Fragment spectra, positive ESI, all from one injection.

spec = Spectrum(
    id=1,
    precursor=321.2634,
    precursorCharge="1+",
    ions={85.1014: (20, "C6H13+"), 89.0599: 100, 95.0856: (12, "C7H11+"), 105.0701: (8, "C8H9+"), 107.0857: (12, "C8H11+"), 109.1014: (14, "C8H13+"), 119.0857: (13, "C9H11+"), 121.1013: (10, "C9H13+"), 123.1169: (8, "C9H15+"), 133.0862: 37, 133.1011: (10, "C10H13+"), 145.1015: (8, "C11H13+"), 175.1484: (9, "C13H19+"), 191.1434: 15, 193.1586: 9, 195.1229: (24, "C8H19O5+"), 219.1385: 24, 265.1083: 13, 289.1797: 11, 289.2272: 15, 303.1956: 12, 303.2321: 13}
)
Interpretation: Ion C17H37O5+, likely [M+H]+ of C17H36O5; structure open. Class: Organooxygen compounds. (p = 0.96). Elutes at 10.0 min.
Candidates for C17H36O5 [M+H]+, with the chance of each: 2-[2-[2-(2-nonoxyethoxy)ethoxy]ethoxy]ethanol, CCCCCCCCCOCCOCCOCCOCCO 0.19 | something else 0.81

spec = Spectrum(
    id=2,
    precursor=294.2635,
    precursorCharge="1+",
    ions={81.0702: (5, "C6H9+"), 85.1013: (19, "C6H13+"), 89.0600: 100, 93.0701: 4, 95.0858: (6, "C7H11+"), 105.0701: (4, "C8H9+"), 107.0707: (4, "C4H11O3+"), 107.0855: 4, 109.1017: (4, "C8H13+"), 119.0859: (8, "C9H11+"), 121.1016: 4, 133.0862: 28, 133.1013: 4, 151.0968: (88, "C6H15O4+"), 160.1204: 2, 171.1384: 4, 192.1386: 5, 215.2009: 4, 248.2020: 15, 262.1497: 3, 276.2037: 14, 277.2378: (35, "C15H33O4+ (loss of NH3)")}
)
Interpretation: Ion C15H36NO4+, likely [M+NH4]+ of C15H32O4; structure open. Class: Organooxygen compounds. (p = 0.96). Elutes at 10.0 min.
Candidates for C15H32O4 [M+NH4]+, with the chance of each: 2-[2-(2-nonoxyethoxy)ethoxy]ethanol, CCCCCCCCCOCCOCCOCCO 0.45 | 2-[2-[2-(7-methyloctoxy)ethoxy]ethoxy]ethanol, CC(C)CCCCCCOCCOCCOCCO 0.04 | something else 0.51

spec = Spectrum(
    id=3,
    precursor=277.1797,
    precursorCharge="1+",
    ions={81.0701: 2, 89.0599: 3, 95.0856: 2, 107.0858: 2, 119.0493: 1, 121.1013: 2, 133.1012: 2, 137.0600: (5, "C8H9O2+"), 147.0443: (67, "C9H7O2+"), 147.1167: 1, 159.1169: 1, 165.0549: (100, "C9H9O3+"), 199.1490: 1, 203.1069: (20, "C13H15O2+ (loss of C4H10O)"), 217.1239: 1, 217.1590: 2, 221.1177: (54, "C13H17O3+ (loss of C4H8)"), 231.1746: 1, 245.1175: 1, 245.1537: 3, 259.1696: (7, "C17H23O2+ (loss of H2O)"), 277.1795: (7, "precursor")}
)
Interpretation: Ion formula C17H25O3+; adduct and structure open. (p = 1.00). Elutes at 10.0 min.

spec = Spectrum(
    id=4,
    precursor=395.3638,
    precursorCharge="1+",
    ions={81.0702: (5, "C6H9+"), 93.0702: (3, "C7H9+"), 95.0858: (4, "C7H11+"), 105.0701: (3, "C8H9+"), 107.0857: (5, "C8H11+"), 109.1015: (5, "C8H13+"), 119.0856: (4, "C9H11+"), 121.1014: (4, "C9H13+"), 133.1014: (4, "C10H13+"), 135.0806: (3, "C9H11O+"), 135.1172: (3, "C10H15+"), 145.1017: (4, "C11H13+"), 149.0961: (3, "C10H13O+"), 157.1012: (3, "C12H13+"), 180.1752: (4, "C12H22N+"), 197.2015: (47, "C12H25N2+"), 198.1868: 3, 217.1240: 4, 267.1191: 4, 377.2352: 4, 377.3534: (35, "C24H45N2O+ (loss of H2O)"), 395.3639: (100, "precursor")}
)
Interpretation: Ion formula probably C24H47N2O2+. (p = 0.87). Elutes at 10.0 min.

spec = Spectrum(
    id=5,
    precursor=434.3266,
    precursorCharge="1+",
    ions={81.0702: (5, "C6H9+"), 93.0702: (6, "C7H9+"), 95.0856: (5, "C7H11+"), 97.0650: 3, 107.0855: (4, "C8H11+"), 109.0651: 3, 109.1012: 4, 112.1123: (100, "C7H14N+"), 119.0860: 4, 121.1015: 4, 123.0806: 4, 133.1015: 3, 135.0805: 3, 145.1018: 3, 177.1277: 4, 207.1019: (17, "C12H15O3+"), 385.2013: 3, 398.3081: 5, 399.2149: 3, 399.2545: 3, 416.3175: (28, "C26H42NO3+ (loss of H2O)"), 434.3271: (81, "precursor")}
)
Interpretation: Ion formula C26H44NO4+; adduct and structure open. (p = 1.00). Elutes at 10.1 min.

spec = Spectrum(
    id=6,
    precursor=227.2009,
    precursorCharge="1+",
    ions={79.0545: (6, "C6H7+"), 81.0702: (24, "C6H9+"), 83.0858: (12, "C6H11+"), 85.0650: (11, "C5H9O+"), 93.0701: (13, "C7H9+"), 95.0857: (41, "C7H11+"), 97.1014: (9, "C7H13+"), 99.0806: (4, "C6H11O+"), 107.0857: (13, "C8H11+"), 109.1014: (35, "C8H13+"), 111.1171: (3, "C8H15+"), 113.0963: (6, "C7H13O+"), 121.1014: (16, "C9H13+"), 123.1170: (8, "C9H15+"), 127.1119: (3, "C8H15O+"), 135.1170: 24, 149.1328: (11, "C11H17+ (loss of C3H10O2)"), 151.1485: (4, "C11H19+ (loss of C3H8O2)"), 177.1641: (4, "C13H21+ (loss of CH6O2)"), 191.1797: (15, "C14H23+ (loss of 2 H2O)"), 209.1904: (3, "C14H25O+ (loss of H2O)"), 227.2010: (100, "precursor")}
)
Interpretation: Ion formula C14H27O2+; adduct and structure open. (p = 1.00). Elutes at 10.1 min.

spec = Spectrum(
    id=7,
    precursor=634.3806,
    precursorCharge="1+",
    ions={79.0546: (4, "C6H7+"), 81.0702: 4, 83.0859: (8, "C6H11+"), 93.0700: (4, "C7H9+"), 97.1014: (38, "C7H13+"), 107.0857: (15, "C8H11+"), 125.0963: (62, "C8H13O+"), 135.0806: (10, "C9H11O+"), 143.1072: (4, "C8H15O2+"), 153.0913: (15, "C9H13O2+"), 171.1019: (15, "C9H15O3+"), 189.1125: (46, "C9H17O4+"), 203.1279: (15, "C10H19O4+"), 227.1284: (100, "C12H19O4+"), 245.1385: (9, "C12H21O5+"), 259.1534: 4, 379.2113: 5, 397.2229: (50, "C21H33O7+"), 415.2335: (34, "C21H35O8+"), 429.2491: (60, "C22H37O8+"), 567.3181: (7, "C30H47O10+ (loss of CH9NO2)"), 599.3439: (32, "C31H51O11+ (loss of H2O + NH3)")}
)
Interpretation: Ion C31H56NO12+, likely [M+NH4]+ of C31H52O12; structure open. (p = 0.99). Elutes at 10.1 min.

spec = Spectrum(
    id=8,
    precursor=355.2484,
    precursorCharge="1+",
    ions={81.0702: (56, "C6H9+"), 93.0701: (43, "C7H9+"), 95.0493: (51, "C6H7O+"), 95.0857: (77, "C7H11+"), 101.0599: (42, "C5H9O2+"), 107.0857: (56, "C8H11+"), 109.0650: (31, "C7H9O+"), 109.1015: (66, "C8H13+"), 111.0443: (48, "C6H7O2+"), 111.1171: (55, "C8H15+"), 119.0858: (47, "C9H11+"), 121.1015: (61, "C9H13+"), 123.0806: (28, "C8H11O+"), 123.1169: (37, "C9H15+"), 129.0550: (31, "C6H9O3+"), 133.1014: (39, "C10H13+"), 135.1170: (41, "C10H15+"), 145.1014: (31, "C11H13+"), 147.1170: (32, "C11H15+"), 149.1329: (33, "C11H17+"), 277.2163: (35, "C18H29O2+ (loss of C2H6O3)"), 305.2108: (100, "C19H29O3+ (loss of CH6O2)")}
)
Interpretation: Ion formula C20H35O5+; adduct and structure open. (p = 1.00). Elutes at 10.1 min.

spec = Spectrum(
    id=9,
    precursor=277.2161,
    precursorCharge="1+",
    ions={81.0702: (20, "C6H9+"), 93.0701: (17, "C7H9+"), 95.0857: (28, "C7H11+"), 107.0858: (22, "C8H11+"), 109.1014: (16, "C8H13+"), 119.0859: (15, "C9H11+"), 121.1014: (22, "C9H13+"), 123.0806: (16, "C8H11O+"), 133.1013: (14, "C10H13+"), 135.1170: (18, "C10H15+"), 137.0963: (16, "C9H13O+"), 147.1168: (12, "C11H15+"), 151.1121: (12, "C10H15O+"), 157.1017: 11, 161.1326: (12, "C12H17+"), 199.1483: (15, "C15H19+ (loss of C3H10O2)"), 217.1592: (13, "C15H21O+ (loss of C3H8O)"), 231.2111: (17, "C17H27+ (loss of CH2O2)"), 245.1538: 30, 249.2215: (44, "C17H29O+ (loss of CO)"), 259.1688: 16, 277.2155: (100, "precursor")}
)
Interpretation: Ion formula C18H29O2+; adduct and structure open. (p = 1.00) Co-elutes with scan 8, which gives this ion as a fragment: possibly formed in the source. Elutes at 10.1 min.

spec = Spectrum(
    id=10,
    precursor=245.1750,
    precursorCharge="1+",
    ions={79.0545: (12, "C6H7+"), 81.0702: (29, "C6H9+"), 83.0858: (10, "C6H11+"), 93.0700: (28, "C7H9+"), 95.0857: (20, "C7H11+"), 97.0650: (20, "C6H9O+"), 97.1013: (25, "C7H13+"), 107.0857: (26, "C8H11+"), 111.1170: (18, "C8H15+"), 121.1013: (90, "C9H13+"), 125.0963: (16, "C8H13O+"), 131.0856: (12, "C10H11+"), 135.1170: (50, "C10H15+"), 139.1119: (100, "C9H15O+"), 149.0963: (27, "C10H13O+ (loss of C3H12O3)"), 153.1276: (33, "C10H17O+ (loss of C3H8O3)"), 163.1119: (10, "C11H15O+ (loss of C2H10O3)"), 177.1640: 14, 185.1539: (9, "C11H21O2+ (loss of C2H4O2)"), 203.1276: (18, "C10H19O4+ (loss of C3H6)"), 217.1438: (58, "C11H21O4+ (loss of C2H4)"), 231.1594: (77, "C12H23O4+ (loss of CH2)")}
)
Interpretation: Ion C13H25O4+, likely [M+H]+ of C13H24O4; structure open. (p = 0.97). Elutes at 10.1 min.

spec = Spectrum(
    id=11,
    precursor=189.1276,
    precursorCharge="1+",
    ions={91.0545: 1, 105.0701: (1, "C8H9+ (loss of C5H8O)"), 119.0858: (20, "C9H11+ (loss of C4H6O)"), 133.1013: (1, "C10H13+ (loss of C3H4O)"), 143.0858: (1, "C11H11+ (loss of C2H6O)"), 145.1014: (2, "C11H13+ (loss of C2H4O)"), 147.0805: (1, "C10H11O+ (loss of C3H6)"), 147.1170: (4, "C11H15+ (loss of C2H2O)"), 156.0938: (5, "C12H12+•"), 159.1171: (1, "C12H15+ (loss of CH2O)"), 161.1330: (1, "C12H17+ (loss of CO)"), 171.1172: (15, "C13H15+ (loss of H2O)"), 189.1277: (100, "precursor")}
)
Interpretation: Ion formula C13H17O+; adduct and structure open. (p = 1.00). Elutes at 10.2 min.

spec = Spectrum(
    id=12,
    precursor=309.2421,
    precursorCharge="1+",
    ions={81.0702: (26, "C6H9+"), 83.0857: (11, "C6H11+"), 93.0700: (16, "C7H9+"), 95.0494: 18, 95.0857: (31, "C7H11+"), 97.0650: (9, "C6H9O+"), 97.1013: (10, "C7H13+"), 101.0600: 11, 107.0857: (20, "C8H11+"), 109.0650: (14, "C7H9O+"), 109.1014: (25, "C8H13+"), 111.0443: 17, 121.1014: (20, "C9H13+"), 129.0548: 11, 133.1013: (12, "C10H13+"), 135.1170: (15, "C10H15+"), 193.1226: (100, "C12H17O2+"), 249.1854: (9, "C16H25O2+ (loss of C3H8O)"), 277.1796: 15, 291.1953: 23, 291.2311: (65, "C19H31O2+ (loss of H2O)"), 309.2414: (54, "precursor")}
)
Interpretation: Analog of b-Caryophyllene oxide (C=C1CCC2OC2(C)CCC2C1CC2(C)C); mass difference +88.0524, +C4H8O2. 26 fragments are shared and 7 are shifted. Ion C19H33O3+, neutral C19H32O3. The link is tentative. Elutes at 10.2 min.

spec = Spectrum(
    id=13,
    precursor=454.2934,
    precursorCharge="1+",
    ions={81.0701: (7, "C6H9+"), 83.0858: (7, "C6H11+"), 85.1015: (5, "C6H13+"), 93.0700: 4, 95.0858: (11, "C7H11+"), 97.0651: (5, "C6H9O+"), 97.1013: 4, 107.0860: (6, "C8H11+"), 109.0652: (5, "C7H9O+"), 109.1015: (9, "C8H13+"), 111.0808: (5, "C7H11O+"), 113.0963: (4, "C7H13O+"), 119.0857: (4, "C9H11+"), 121.1014: (5, "C9H13+"), 123.0805: (4, "C8H11O+"), 123.1170: (5, "C9H15+"), 143.1070: (5, "C8H15O2+"), 155.0108: (6, "C3H8O5P+"), 155.1070: (18, "C9H15O2+"), 161.0964: (5, "C11H13O+"), 282.2791: (38, "C18H36NO+"), 313.2736: (100, "C19H37O3+")}
)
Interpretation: Level 3: LPE 16:0 | C21H44NO7P | [M+H]+. Elutes at 10.2 min.

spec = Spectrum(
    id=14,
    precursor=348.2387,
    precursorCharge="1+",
    ions={81.0702: (7, "C6H9+"), 83.0494: (12, "C5H7O+"), 93.0701: 4, 95.0857: (4, "C7H11+"), 97.0650: (11, "C6H9O+"), 101.0599: (17, "C5H9O2+"), 111.0443: (100, "C6H7O2+"), 111.1170: (4, "C8H15+"), 115.0756: (41, "C6H11O2+"), 121.1014: (11, "C9H13+"), 129.0548: (39, "C6H9O3+"), 139.1120: (48, "C9H15O+"), 143.0705: (58, "C7H11O3+"), 147.0654: (11, "C6H11O4+"), 161.0812: (55, "C7H13O4+"), 171.1383: (32, "C10H19O2+"), 267.1592: (13, "C15H23O4+ (loss of C2H11NO2)"), 281.1750: (11, "C16H25O4+ (loss of CH9NO2)"), 285.1689: (7, "C15H25O5+ (loss of C2H9NO)"), 299.1866: (8, "C16H27O5+ (loss of CH7NO)"), 317.1962: (25, "C16H29O6+ (loss of CH5N)"), 331.2140: 4}
)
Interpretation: Ion formula C17H34NO6+; adduct and structure open. Class: Fatty Acyls. (p = 1.00). Elutes at 10.2 min.

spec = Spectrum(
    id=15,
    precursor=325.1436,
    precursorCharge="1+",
    ions={105.0336: 1, 145.0286: 2, 165.0701: 2, 167.0858: (33, "C13H11+"), 177.0699: 3, 178.0777: 3, 179.0858: (6, "C14H11+"), 194.0727: 1, 195.0807: (39, "C14H11O+"), 205.0631: 3, 223.0758: (96, "C15H11O2+"), 233.0600: 20, 251.0704: (100, "C16H11O3+ (loss of C4H10O)"), 279.1014: (15, "C18H15O3+ (loss of C2H6O)")}
)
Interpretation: Ion formula C20H21O4+; adduct and structure open. (p = 1.00). Elutes at 10.2 min.

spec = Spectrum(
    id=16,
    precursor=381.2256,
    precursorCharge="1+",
    ions={81.0703: (23, "C6H9+"), 93.0701: (16, "C7H9+"), 95.0494: (10, "C6H7O+"), 95.0858: (25, "C7H11+"), 105.0702: (11, "C8H9+"), 107.0858: (23, "C8H11+"), 109.0649: (13, "C7H9O+"), 109.1016: (25, "C8H13+"), 119.0860: (18, "C9H11+"), 121.1015: (18, "C9H13+"), 123.0807: (15, "C8H11O+"), 123.1169: (12, "C9H15+"), 129.0476: 11, 133.1016: (16, "C10H13+"), 135.0266: 21, 135.0809: (12, "C9H11O+"), 135.1170: (13, "C10H15+"), 145.0429: 16, 145.1015: (15, "C11H13+"), 147.1174: (11, "C11H15+"), 149.0966: (15, "C10H13O+"), 381.2232: (100, "precursor")}
)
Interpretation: Ion C19H34NaO6+, likely [M+Na]+ of C19H34O6; structure open. Class: Fatty Acyls. Another ion of the same compound would help confirm this. (p = 0.91). Elutes at 10.2 min.

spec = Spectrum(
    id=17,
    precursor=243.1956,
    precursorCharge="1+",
    ions={81.0702: (26, "C6H9+"), 83.0858: (31, "C6H11+"), 93.0701: (7, "C7H9+"), 95.0857: (55, "C7H11+"), 97.0650: 4, 97.1013: (9, "C7H13+"), 101.0963: (4, "C6H13O+"), 105.0700: 3, 107.0857: 4, 109.1014: (46, "C8H13+"), 111.0807: (6, "C7H11O+"), 119.0857: (5, "C9H11+"), 123.1169: (9, "C9H15+"), 133.1014: (5, "C10H13+"), 135.1170: 11, 147.1170: (5, "C11H15+ (loss of C3H12O3)"), 165.1641: (22, "C12H21+ (loss of C2H6O3)"), 175.1484: (24, "C13H19+ (loss of CH8O3)"), 183.1746: (7, "C12H23O+ (loss of C2H4O2)"), 193.1590: (4, "C13H21O+ (loss of CH6O2)"), 211.1695: (6, "C13H23O2+ (loss of CH4O)"), 229.1802: (100, "C13H25O3+ (loss of CH2)")}
)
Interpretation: Ion C14H27O3+, likely [M+H]+ of C14H26O3; structure open. (p = 0.98). Elutes at 10.2 min.
Candidates for C14H26O3 [M+H]+, with the chance of each: methyl 11-oxotridecanoate, CCC(=O)CCCCCCCCCC(=O)OC 0.14 | something else 0.86

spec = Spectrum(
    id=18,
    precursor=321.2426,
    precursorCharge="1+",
    ions={81.0702: (30, "C6H9+"), 93.0701: (28, "C7H9+"), 95.0857: (40, "C7H11+"), 107.0857: (52, "C8H11+"), 109.1015: (66, "C8H13+"), 119.0857: (19, "C9H11+"), 121.1014: (40, "C9H13+"), 123.1170: (49, "C9H15+"), 133.1013: (20, "C10H13+"), 135.1170: (26, "C10H15+"), 147.1172: (28, "C11H15+"), 149.1328: (100, "C11H17+"), 159.1175: (17, "C12H15+"), 173.1327: (16, "C13H17+"), 257.2264: (23, "C19H29+ (loss of CH2O2 + H2O)"), 261.2340: 21, 275.2365: (18, "C19H31O+ (loss of CH2O2)"), 285.2210: (42, "C20H29O+ (loss of 2 H2O)"), 289.1798: 16, 289.2275: 25, 303.2311: (98, "C20H31O2+ (loss of H2O)"), 321.2448: (34, "precursor")}
)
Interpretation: Ion C20H33O3+, likely [M+H]+ of C20H32O3; structure open. Class: Prenol lipids. (p = 0.83). Elutes at 10.2 min.

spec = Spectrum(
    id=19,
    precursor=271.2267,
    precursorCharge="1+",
    ions={81.0701: (61, "C6H9+"), 83.0858: (50, "C6H11+"), 93.0700: (13, "C7H9+"), 95.0856: (100, "C7H11+"), 97.1013: (35, "C7H13+"), 107.0856: (11, "C8H11+"), 109.1013: (65, "C8H13+"), 111.1170: (21, "C8H15+"), 121.1013: (23, "C9H13+"), 123.1169: (29, "C9H15+"), 133.1013: (13, "C10H13+"), 135.1169: (32, "C10H15+"), 137.1326: (13, "C10H17+"), 151.1484: (10, "C11H19+"), 161.1328: 9, 189.1640: (11, "C14H21+ (loss of C2H10O3)"), 207.2110: 18, 217.1954: (17, "C16H25+ (loss of 3 H2O)"), 235.1696: 10, 235.2060: (19, "C16H27O+ (loss of 2 H2O)"), 253.2165: (10, "C16H29O2+ (loss of H2O)"), 271.2268: (50, "precursor")}
)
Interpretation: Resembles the [M+H]+ spectrum of 12-Hydroxy lauric acid (O=C(O)CCCCCCCCCCCO, m/z 217.1798); the precursor differs by +C4H6. (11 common, 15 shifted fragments) Likely C16H30O3, observed as [M+H]+. The link is tentative. Elutes at 10.3 min.

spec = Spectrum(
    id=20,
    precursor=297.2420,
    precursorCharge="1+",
    ions={81.0702: (22, "C6H9+"), 83.0858: (16, "C6H11+"), 95.0857: (38, "C7H11+"), 107.0857: (20, "C8H11+"), 109.1014: (81, "C8H13+"), 111.0806: (12, "C7H11O+"), 121.1014: (26, "C9H13+"), 123.1170: (28, "C9H15+"), 135.1171: (19, "C10H15+"), 137.0963: (37, "C9H13O+"), 137.1327: (16, "C10H17+"), 139.1119: (17, "C9H15O+"), 149.1328: (39, "C11H17+"), 151.1487: (13, "C11H19+"), 185.0729: 16, 203.1799: (16, "C15H23+ (loss of C3H10O3)"), 233.2267: (21, "C17H29+ (loss of CH2O2 + H2O)"), 241.1360: 45, 243.2114: (13, "C18H27+ (loss of 3 H2O)"), 261.2214: (21, "C18H29O+ (loss of 2 H2O)"), 265.1809: 19, 279.2318: (100, "C18H31O2+ (loss of H2O)")}
)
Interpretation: Ion formula C18H33O3+; adduct and structure open. (p = 1.00). Elutes at 10.3 min.

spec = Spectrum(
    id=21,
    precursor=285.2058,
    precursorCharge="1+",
    ions={81.0702: (9, "C6H9+"), 83.0858: (8, "C6H11+"), 91.0544: (6, "C7H7+"), 93.0700: (14, "C7H9+"), 95.0857: (13, "C7H11+"), 97.1013: (9, "C7H13+"), 107.0857: (11, "C8H11+"), 109.1014: (11, "C8H13+"), 119.0857: (12, "C9H11+"), 121.1013: (14, "C9H13+"), 123.1170: (8, "C9H15+"), 133.1014: (24, "C10H13+"), 137.0963: (10, "C9H13O+"), 147.1170: (6, "C11H15+"), 151.1120: (8, "C10H15O+"), 189.1640: (37, "C14H21+ (loss of C2H8O4)"), 199.1483: (11, "C15H19+ (loss of CH10O4)"), 207.1746: (21, "C14H23O+ (loss of C2H6O3)"), 217.1592: (10, "C15H21O+ (loss of CH8O3)"), 235.1696: (42, "C15H23O2+ (loss of CH6O2)"), 253.1800: (10, "C15H25O3+ (loss of CH4O)"), 271.1904: (100, "C15H27O4+ (loss of CH2)")}
)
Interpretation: Ion C16H29O4+, likely [M+H]+ of C16H28O4; structure open. (p = 0.90). Elutes at 10.3 min.

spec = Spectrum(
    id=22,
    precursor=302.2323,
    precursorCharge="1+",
    ions={81.0702: 3, 83.0858: 3, 93.0700: (5, "C7H9+"), 95.0857: (5, "C7H11+"), 97.1014: 4, 107.0857: (4, "C8H11+"), 109.1014: (4, "C8H13+"), 119.0857: (5, "C9H11+"), 121.1013: (6, "C9H13+"), 123.1169: 3, 133.1014: (10, "C10H13+"), 137.0963: (4, "C9H13O+"), 147.1171: 2, 151.1120: 4, 189.1640: (19, "C14H21+"), 199.1483: (5, "C15H19+"), 207.1747: (11, "C14H23O+ (loss of C2H9NO3)"), 217.1592: (5, "C15H21O+ (loss of CH11NO3)"), 235.1696: (25, "C15H23O2+ (loss of CH9NO2)"), 253.1798: (6, "C15H25O3+ (loss of CH7NO)"), 271.1905: (100, "C15H27O4+ (loss of CH5N)"), 285.2062: (5, "C16H29O4+ (loss of NH3)")}
)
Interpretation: Ion formula C16H32NO4+; adduct and structure open. (p = 1.00). Elutes at 10.3 min.

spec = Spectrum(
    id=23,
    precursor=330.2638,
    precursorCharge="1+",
    ions={81.0702: (6, "C6H9+"), 83.0858: 4, 93.0700: 4, 95.0857: (9, "C7H11+"), 97.1014: 3, 107.0857: (5, "C8H11+"), 109.1014: (6, "C8H13+"), 119.0857: 3, 121.1014: (8, "C9H13+"), 133.1013: 4, 135.1171: (6, "C10H15+"), 137.0964: 4, 147.1172: 3, 161.1329: 4, 239.2005: 3, 249.2215: 4, 253.2164: (11, "C16H29O2+ (loss of C2H7NO2)"), 263.2005: (8, "C17H27O2+ (loss of CH9NO2)"), 277.2162: (17, "C18H29O2+ (loss of 2 H2O + NH3)"), 281.2112: (100, "C17H29O3+ (loss of CH7NO)"), 295.2263: (6, "C18H31O3+ (loss of H2O + NH3)"), 313.2371: (24, "C18H33O4+ (loss of NH3)")}
)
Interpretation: Ion formula C18H36NO4+; adduct and structure open. (p = 1.00). Elutes at 10.3 min.

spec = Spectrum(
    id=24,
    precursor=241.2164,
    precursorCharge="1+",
    ions={79.0545: (4, "C6H7+"), 81.0702: (25, "C6H9+"), 83.0858: (14, "C6H11+"), 85.0651: (5, "C5H9O+"), 93.0701: (8, "C7H9+"), 95.0857: (25, "C7H11+"), 97.1014: (9, "C7H13+"), 99.0807: (3, "C6H11O+"), 107.0857: (10, "C8H11+"), 109.1014: (29, "C8H13+"), 113.0963: (3, "C7H13O+"), 121.1015: (9, "C9H13+"), 123.1171: (16, "C9H15+"), 127.1121: (3, "C8H15O+"), 135.1171: 14, 137.1326: (3, "C10H17+"), 149.1328: 11, 163.1486: (6, "C12H19+ (loss of C3H10O2)"), 165.1639: (2, "C12H21+ (loss of C3H8O2)"), 205.1955: (9, "C15H25+ (loss of 2 H2O)"), 223.2062: (3, "C15H27O+ (loss of H2O)"), 241.2166: (100, "precursor")}
)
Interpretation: Ion formula C15H29O2+; adduct and structure open. (p = 1.00). Elutes at 10.3 min.

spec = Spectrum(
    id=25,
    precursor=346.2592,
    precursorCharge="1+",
    ions={81.0702: (41, "C6H9+"), 83.0858: (14, "C6H11+"), 95.0857: (73, "C7H11+"), 97.1014: (16, "C7H13+"), 107.0856: (21, "C8H11+"), 109.1014: (46, "C8H13+"), 113.0963: (20, "C7H13O+"), 115.0755: (17, "C6H11O2+"), 119.0858: (16, "C9H11+"), 121.1014: (34, "C9H13+"), 123.1170: (20, "C9H15+"), 133.1013: (16, "C10H13+"), 135.1171: (35, "C10H15+"), 201.1641: (76, "C15H21+"), 203.1801: (15, "C15H23+"), 219.1750: (76, "C15H23O+"), 221.1903: (14, "C15H25O+"), 247.1696: (14, "C16H23O2+ (loss of C2H13NO3)"), 251.2010: (100, "C16H27O2+ (loss of C2H9NO3)"), 265.1801: (15, "C16H25O3+ (loss of C2H11NO2)"), 279.2313: 17, 297.2058: (21, "C17H29O4+ (loss of CH7NO)")}
)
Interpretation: Ion C18H36NO5+, likely [M+NH4]+ of C18H32O5; structure open. (p = 0.96). Elutes at 10.3 min.

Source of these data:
Source given for the study: environmental samples
Mass spectrometer: Q-Exactive
Preparation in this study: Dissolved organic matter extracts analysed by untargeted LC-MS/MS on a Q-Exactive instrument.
Method: Q-Exactive LC-MS/MS
Material: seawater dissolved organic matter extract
Project: DOM Scripps Pier - 02162016
Keywords: dissolved organic matter, metabolomics, non-targted LC-MS/MS
